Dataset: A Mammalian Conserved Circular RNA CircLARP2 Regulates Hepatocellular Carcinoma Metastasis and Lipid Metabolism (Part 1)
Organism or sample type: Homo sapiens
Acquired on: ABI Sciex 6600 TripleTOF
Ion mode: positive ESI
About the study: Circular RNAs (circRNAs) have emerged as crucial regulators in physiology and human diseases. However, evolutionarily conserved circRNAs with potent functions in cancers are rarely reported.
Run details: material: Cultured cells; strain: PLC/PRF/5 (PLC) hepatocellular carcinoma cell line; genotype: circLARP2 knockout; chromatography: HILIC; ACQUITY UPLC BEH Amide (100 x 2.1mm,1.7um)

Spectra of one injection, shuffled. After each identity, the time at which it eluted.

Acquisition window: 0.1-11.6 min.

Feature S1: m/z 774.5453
385.2688 999
390.2690 482
184.0704 401
766.5628 180
633.5276 142 C43H69O3+
185.0746 66
95.0838 44
292.2990 44 C20H38N+
508.2937 44
508.3063 44
633.4958 44
633.5630 44 C44H73O2+
756.5076 44
772.1912 44
86.0947 22
93.0693 22
125.0032 22
147.1044 22
Assignment: Composition C45H77NO7P+; not identified further. Estimated probability 1.00. RT 2.3 min.

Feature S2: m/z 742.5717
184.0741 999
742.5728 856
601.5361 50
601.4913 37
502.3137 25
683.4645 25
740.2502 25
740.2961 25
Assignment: ether phosphatidylcholine; PC O-34:3; C42H80NO7P; [M+H]+. RT 2.4 min.

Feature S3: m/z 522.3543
184.0741 999
104.1071 270 C5H14NO+
504.3409 89 C26H51NO6P+
86.0908 54
258.1102 36
339.2775 36
339.2956 36
Assignment: Level 3: LPC 18:1 | C26H52NO7P | [M+H]+. The chain is known only by its carbons and double bonds. RT 2.4 min.

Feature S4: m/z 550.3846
184.0742 999
550.3828 942 precursor
104.1057 760 C5H14NO+
532.3777 288 C28H55NO6P+
86.0921 41
258.1239 41 C12H21NO3P+
548.3441 41
284.1143 31
367.3201 31
60.0786 21
258.1081 21
548.6797 21
Assignment: [M+H]+ of LPC 20:1, C28H56NO7P (rule-based lipid annotation). RT 3.1 min.

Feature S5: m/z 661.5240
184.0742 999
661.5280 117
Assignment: SM 31:1;O2, C36H73N2O6P, [M+H]+; sphingomyelin by its class-specific fragments. RT 3.0 min.

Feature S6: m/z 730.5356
184.0723 999 C5H15NO4P+
730.5334 742 precursor
Assignment: Composition C40H77NO8P+; not identified further. Estimated probability 1.00. RT 2.4 min.

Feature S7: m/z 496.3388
184.0723 999 C5H15NO4P+
104.1057 692 C5H14NO+
496.3385 382 precursor
478.3345 120
86.0947 29
Assignment: Fragments are those of a lysophosphatidylcholine. Mass fits LPC 16:0, C24H50NO7P, as [M+H]+. Branching and the place of the chain on the backbone are not determined. RT 3.2 min.

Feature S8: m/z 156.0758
83.0618 999 C4H7N2+
110.0717 722 C5H8N3+ histidine immonium
68.0503 220 C4H6N+
81.0418 220
93.0423 220
110.0820 220
56.0488 110 C3H6N+
66.0334 110 C4H4N+
82.0518 110
95.0592 110 C5H7N2+
111.0587 110
Assignment: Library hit: histidine; C6H9N3O2; [M+H]+; c1(CC(N)C(=O)O)cnc[nH]1. RT 3.0 min.

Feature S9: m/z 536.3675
184.0745 999
536.3706 778 precursor
104.1073 689 C5H14NO+
518.3677 235
281.0438 107
258.1084 80 C8H21NO6P+
147.0619 53
281.0579 53
526.3647 53
86.0909 27
123.1064 27
136.0594 27
258.1242 27
280.2740 27
297.0805 27
353.2988 27
353.3279 27
385.2775 27
Assignment: [M+H]+ of LPC 19:1, C27H54NO7P (rule-based lipid annotation). Double-bond position and branching are not determined. RT 3.1 min.

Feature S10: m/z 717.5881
184.0724 999 C5H15NO4P+
Assignment: [M+H]+ of SM 35:1;O2, C40H81N2O6P (rule-based lipid annotation). RT 2.9 min.

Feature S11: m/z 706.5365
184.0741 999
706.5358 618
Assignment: Ion C38H77NO8P+, likely [M+H]+ of C38H76NO8P; structure open. Class: Glycerophospholipids. Estimated probability 0.97. RT 2.5 min.

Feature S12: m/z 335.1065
160.0401 999 C9H6NO2+
176.0717 869 C10H10NO2+
114.0371 712 C5H8NS+
98.0233 172 C4H4NO2+
91.0522 139
189.0702 120
87.0268 72 C4H7S+
142.0306 55 C6H8NOS+
70.0281 42
69.0438 21 C3H5N2+
120.0831 21
128.0537 21 C6H10NS+
Assignment: Penicillin G, C16H18N2O4S, [M+H]+, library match (level 2). SMILES CC1(C)SC2C(N=C(O)Cc3ccccc3)C(=O)N2C1C(=O)O. RT 2.6 min.

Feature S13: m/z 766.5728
766.5784 999 precursor
184.0762 721 C12H10NO+
625.5101 47
526.3286 24
707.4815 23
707.5488 18
Assignment: Composition C44H81NO7P+; not identified further. Class: Glycerophospholipids. Estimated probability 0.99. RT 2.3 min.

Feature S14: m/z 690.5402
184.0758 999 C12H10NO+
690.5428 381 precursor
549.5053 43 C32H70O4P+
688.4064 28
Assignment: Composition C38H77NO7P+; not identified further. Estimated probability 0.99. RT 2.4 min.

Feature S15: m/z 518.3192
104.1044 999
459.2501 792 C21H41NaO7P+
518.3258 199 precursor
146.9835 158 C4H4O4P+
86.0909 95
313.2809 95
459.2049 62
86.1000 32
146.9698 32
184.0667 32
372.1570 32
457.2407 32
Assignment: Lipid LPC 16:0 (C24H50NO7P, [M+Na]+), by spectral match. The spectrum gives chain length, not branching or attachment site. RT 2.6 min.

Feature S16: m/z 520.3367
184.0743 999
104.1072 955 C5H14NO+
520.3336 544 precursor
502.3333 199 C26H49NO6P+
86.0961 44 C5H12N+
337.2723 36
258.1060 33
Assignment: [M+H]+ of LPC 18:2, C26H50NO7P (rule-based lipid annotation). RT 3.1 min.

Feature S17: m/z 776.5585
385.2688 999
184.0685 465
387.2905 394 C25H39O3+
392.2898 360 C20H43NO4P+
635.5347 240
386.2734 192
387.3071 191
390.2718 144
413.2960 144
635.5028 144
95.0865 96 C7H11+
186.0796 96
391.2690 96
413.3188 96
758.5303 96
774.5554 96
774.6102 96
93.0707 48 C7H9+
Assignment: Composition C45H79NO7P+; not identified further. Estimated probability 0.96. RT 2.3 min.

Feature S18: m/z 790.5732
790.5781 999 precursor
184.0723 620 C5H15NO4P+
649.5403 16
Assignment: Level 3: PC O-38:7 | C46H80NO7P | [M+H]+. Only the total of carbons and double bonds is known. RT 2.3 min.

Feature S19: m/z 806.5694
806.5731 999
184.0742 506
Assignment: Lipid: PC 38:6 (C46H80NO8P, [M+H]+). Sum composition; the individual chains are not resolved. RT 2.4 min.
